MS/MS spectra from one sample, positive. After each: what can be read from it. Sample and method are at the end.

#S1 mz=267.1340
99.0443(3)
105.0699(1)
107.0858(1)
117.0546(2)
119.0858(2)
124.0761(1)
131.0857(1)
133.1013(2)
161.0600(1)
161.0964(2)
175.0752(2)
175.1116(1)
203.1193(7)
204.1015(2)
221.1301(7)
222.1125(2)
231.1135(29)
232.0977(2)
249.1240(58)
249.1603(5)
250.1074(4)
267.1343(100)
Main product ions: 249.1240 C13H17N2O3+, 231.1135 C13H15N2O2+. Ion C13H19N2O4+, likely [M+H]+ of C13H18N2O4; structure open. RT = 2.8 min

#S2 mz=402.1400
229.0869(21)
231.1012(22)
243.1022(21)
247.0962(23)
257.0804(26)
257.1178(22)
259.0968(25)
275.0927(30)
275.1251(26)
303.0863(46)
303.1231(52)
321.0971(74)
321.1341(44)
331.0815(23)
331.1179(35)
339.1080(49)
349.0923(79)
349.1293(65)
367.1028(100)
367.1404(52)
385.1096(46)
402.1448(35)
Fragments: 367.1028 C17H19O9+, 349.0923 C17H17O8+. Ion C17H24NO10+, likely [M+NH4]+ of C17H20O10; structure open. RT = 2.8 min

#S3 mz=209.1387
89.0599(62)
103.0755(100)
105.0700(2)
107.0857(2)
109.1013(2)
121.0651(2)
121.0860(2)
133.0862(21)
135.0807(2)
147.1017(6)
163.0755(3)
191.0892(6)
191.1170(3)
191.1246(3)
Main product ions: 133.0862 C6H13O3+, 103.0755 C5H11O2+, 89.0599 C4H9O2+. Ion formula C9H21O5+; adduct and structure open. Class: Organooxygen compounds. RT = 2.8 min

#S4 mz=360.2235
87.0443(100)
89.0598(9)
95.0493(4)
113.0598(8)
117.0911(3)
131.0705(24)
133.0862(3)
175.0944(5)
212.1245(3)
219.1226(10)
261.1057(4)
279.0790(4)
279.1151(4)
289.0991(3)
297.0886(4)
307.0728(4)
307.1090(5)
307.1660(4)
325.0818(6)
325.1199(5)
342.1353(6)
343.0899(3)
Ion formula C14H34NO9+; adduct and structure open. Another ion of the same compound would help confirm this. RT = 3.0 min

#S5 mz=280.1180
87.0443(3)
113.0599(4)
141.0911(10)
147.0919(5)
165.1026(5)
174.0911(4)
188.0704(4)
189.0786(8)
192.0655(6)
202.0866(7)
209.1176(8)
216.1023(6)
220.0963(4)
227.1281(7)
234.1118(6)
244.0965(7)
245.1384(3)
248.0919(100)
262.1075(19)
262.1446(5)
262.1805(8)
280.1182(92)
Fragments: 262.1075 C14H16NO4+, 248.0919 C13H14NO4+. Ion formula C14H18NO5+; adduct and structure open. RT = 3.0 min

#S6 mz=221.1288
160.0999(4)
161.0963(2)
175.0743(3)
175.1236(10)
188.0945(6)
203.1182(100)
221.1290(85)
Fragment formulas: 203.1182 C12H15N2O+, 175.1236 C11H15N2+. Ion C12H17N2O2+, likely [M+H]+ of C12H16N2O2; structure open. RT = 3.0 min

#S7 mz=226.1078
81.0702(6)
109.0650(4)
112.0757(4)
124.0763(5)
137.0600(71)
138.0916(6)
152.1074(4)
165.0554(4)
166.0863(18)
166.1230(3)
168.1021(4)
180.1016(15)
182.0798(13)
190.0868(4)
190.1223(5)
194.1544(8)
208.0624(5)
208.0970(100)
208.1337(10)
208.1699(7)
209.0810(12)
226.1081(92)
Fragment formulas: 208.0970 C11H14NO3+, 137.0600 C8H9O2+. Ion C11H16NO4+, likely [M+H]+ of C11H15NO4; structure open. RT = 3.0 min

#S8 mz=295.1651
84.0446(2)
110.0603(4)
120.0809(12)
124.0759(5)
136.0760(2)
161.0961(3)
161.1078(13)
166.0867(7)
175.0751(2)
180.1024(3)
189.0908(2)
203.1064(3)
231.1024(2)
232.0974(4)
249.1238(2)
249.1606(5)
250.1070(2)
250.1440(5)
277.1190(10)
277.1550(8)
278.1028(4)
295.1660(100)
Fragment formulas: 277.1550 C15H21N2O3+, 166.0867 C9H12NO2+, 161.1078 C10H13N2+, 120.0809 C8H10N+. Ion formula C15H23N2O4+; adduct and structure open. RT = 3.1 min

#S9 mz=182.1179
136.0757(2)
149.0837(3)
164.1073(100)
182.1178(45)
Ion C10H16NO2+, likely [M+H]+ of C10H15NO2; structure open. RT = 3.1 min

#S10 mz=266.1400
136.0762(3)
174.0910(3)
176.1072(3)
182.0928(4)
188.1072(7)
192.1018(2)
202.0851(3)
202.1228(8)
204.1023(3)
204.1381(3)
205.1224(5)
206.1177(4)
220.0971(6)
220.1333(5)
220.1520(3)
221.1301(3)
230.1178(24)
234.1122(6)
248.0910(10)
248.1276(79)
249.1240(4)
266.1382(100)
Fragments: 248.1276 C14H18NO3+, 234.1122 C13H16NO3+, 230.1178 C14H16NO2+, 220.0971 C12H14NO3+, 202.1228 C13H16NO+, 188.1072 C12H14NO+. Ion formula C14H20NO4+; adduct and structure open. RT = 3.1 min

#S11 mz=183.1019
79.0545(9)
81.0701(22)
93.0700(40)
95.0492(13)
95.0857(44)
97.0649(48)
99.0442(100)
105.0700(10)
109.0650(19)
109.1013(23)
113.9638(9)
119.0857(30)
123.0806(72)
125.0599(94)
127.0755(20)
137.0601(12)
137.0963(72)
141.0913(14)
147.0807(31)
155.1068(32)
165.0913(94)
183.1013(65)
Ion formula C10H15O3+; adduct and structure open. RT = 3.2 min

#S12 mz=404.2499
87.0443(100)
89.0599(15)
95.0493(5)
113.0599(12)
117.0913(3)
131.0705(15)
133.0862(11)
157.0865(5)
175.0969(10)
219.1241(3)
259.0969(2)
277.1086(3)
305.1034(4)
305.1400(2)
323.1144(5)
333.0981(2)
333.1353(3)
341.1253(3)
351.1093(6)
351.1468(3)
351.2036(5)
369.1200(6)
Ion formula C16H38NO10+; adduct and structure open. Another ion of the same compound would help confirm this. RT = 3.3 min

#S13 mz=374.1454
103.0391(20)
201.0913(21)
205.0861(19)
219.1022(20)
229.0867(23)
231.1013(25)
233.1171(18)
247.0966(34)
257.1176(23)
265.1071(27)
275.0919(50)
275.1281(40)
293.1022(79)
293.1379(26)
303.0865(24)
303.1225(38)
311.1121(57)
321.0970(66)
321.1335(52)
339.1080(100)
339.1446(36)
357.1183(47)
Main product ions: 339.1080 C16H19O8+, 321.0970 C16H17O7+, 311.1121 C15H19O7+, 293.1022 C15H17O6+. Ion C16H24NO9+, likely [M+NH4]+ of C16H20O9; structure open. RT = 3.4 min

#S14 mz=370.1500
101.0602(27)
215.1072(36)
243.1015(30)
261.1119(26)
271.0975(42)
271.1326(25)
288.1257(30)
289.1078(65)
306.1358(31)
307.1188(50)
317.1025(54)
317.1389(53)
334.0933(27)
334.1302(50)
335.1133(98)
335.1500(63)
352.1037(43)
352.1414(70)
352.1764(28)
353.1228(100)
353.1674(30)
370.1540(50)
Fragments: 353.1228 C17H21O8+, 335.1133 C17H19O7+. Ion formula C17H24NO8+; adduct and structure open. RT = 3.4 min

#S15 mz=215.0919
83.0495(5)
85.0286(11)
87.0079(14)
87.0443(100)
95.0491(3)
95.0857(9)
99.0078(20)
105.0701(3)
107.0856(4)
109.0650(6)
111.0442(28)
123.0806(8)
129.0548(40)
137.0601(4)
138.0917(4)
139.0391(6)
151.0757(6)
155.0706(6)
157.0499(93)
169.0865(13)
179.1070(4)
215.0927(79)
Assigned ions: 157.0499 C7H9O4+, 129.0548 C6H9O3+, 111.0442 C6H7O2+, 99.0078 C4H3O3+, 87.0443 C4H7O2+, 87.0079 C3H3O3+. Ion C10H15O5+, likely [M+H]+ of C10H14O5; structure open. RT = 3.5 min

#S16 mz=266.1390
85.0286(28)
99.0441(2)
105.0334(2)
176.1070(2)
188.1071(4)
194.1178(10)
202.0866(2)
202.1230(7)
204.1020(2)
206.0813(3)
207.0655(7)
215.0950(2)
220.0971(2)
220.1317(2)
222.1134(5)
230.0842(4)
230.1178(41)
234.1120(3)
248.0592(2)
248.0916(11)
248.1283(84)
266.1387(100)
Assigned ions: 248.1283 C14H18NO3+, 230.1178 C14H16NO2+, 207.0655 C11H11O4+, 202.1230 C13H16NO+, 194.1178 C11H16NO2+, 85.0286 C4H5O2+. Ion formula C14H20NO4+; adduct and structure open. RT = 3.5 min

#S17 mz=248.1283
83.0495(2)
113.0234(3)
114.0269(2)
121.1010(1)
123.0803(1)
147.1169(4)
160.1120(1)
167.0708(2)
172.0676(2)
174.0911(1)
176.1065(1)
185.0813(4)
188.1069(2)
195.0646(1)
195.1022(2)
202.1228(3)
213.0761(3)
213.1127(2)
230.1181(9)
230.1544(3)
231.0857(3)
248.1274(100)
Ion formula C14H18NO3+; adduct and structure open. RT = 3.6 min

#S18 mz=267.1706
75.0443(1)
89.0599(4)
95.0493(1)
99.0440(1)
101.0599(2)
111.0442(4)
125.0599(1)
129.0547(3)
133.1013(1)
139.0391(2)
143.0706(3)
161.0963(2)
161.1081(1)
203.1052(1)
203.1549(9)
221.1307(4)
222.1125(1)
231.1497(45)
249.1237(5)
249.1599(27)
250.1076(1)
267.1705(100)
Fragments: 249.1599 C14H21N2O2+, 231.1497 C14H19N2O+, 203.1549 C13H19N2+, 143.0706 C7H11O3+, 129.0547 C6H9O3+, 111.0442 C6H7O2+. Ion formula C14H23N2O3+; adduct and structure open. RT = 3.6 min

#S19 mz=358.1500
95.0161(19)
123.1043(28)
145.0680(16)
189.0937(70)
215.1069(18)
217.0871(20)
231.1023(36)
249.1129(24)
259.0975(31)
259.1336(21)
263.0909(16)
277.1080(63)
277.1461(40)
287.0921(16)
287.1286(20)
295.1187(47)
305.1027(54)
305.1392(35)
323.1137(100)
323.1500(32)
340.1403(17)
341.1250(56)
Peaks explained: 323.1137 C16H19O7+, 305.1027 C16H17O6+, 295.1187 C15H19O6+, 277.1080 C15H17O5+, 259.0975 C15H15O4+, 231.1023 C14H15O3+. Ion formula C16H24NO8+; adduct and structure open. RT = 3.6 min

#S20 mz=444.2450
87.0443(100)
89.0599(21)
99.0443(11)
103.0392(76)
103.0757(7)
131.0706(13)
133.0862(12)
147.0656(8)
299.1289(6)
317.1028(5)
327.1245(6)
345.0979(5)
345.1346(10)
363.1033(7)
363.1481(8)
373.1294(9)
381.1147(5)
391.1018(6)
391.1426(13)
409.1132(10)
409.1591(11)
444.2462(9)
Main product ions: 103.0392 C4H7O3+, 87.0443 C4H7O2+. Ion C18H38NO11+, likely [M+NH4]+ of C18H34O11; structure open. RT = 3.7 min

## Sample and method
Source given for the study: environmental samples
Instrument: Q Exactive
Setting: coral reef, Moorea
Extract: solid-phase extraction (PPL)
Material: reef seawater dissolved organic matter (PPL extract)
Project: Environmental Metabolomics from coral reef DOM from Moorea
